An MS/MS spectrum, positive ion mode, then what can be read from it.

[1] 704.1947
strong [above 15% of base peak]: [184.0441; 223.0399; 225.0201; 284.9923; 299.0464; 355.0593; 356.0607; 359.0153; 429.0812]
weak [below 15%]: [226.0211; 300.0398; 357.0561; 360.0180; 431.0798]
Ion C29H33F3N3O14+; neutral C29H32F3N3O14, RDBE 14; structure open. Retention 245 s.

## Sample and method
Instrument: impact HD
Study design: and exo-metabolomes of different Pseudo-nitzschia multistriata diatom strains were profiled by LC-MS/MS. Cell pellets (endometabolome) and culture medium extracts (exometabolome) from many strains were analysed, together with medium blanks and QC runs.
Run type: blank
Title: Pseudo-nitzschia multistriata
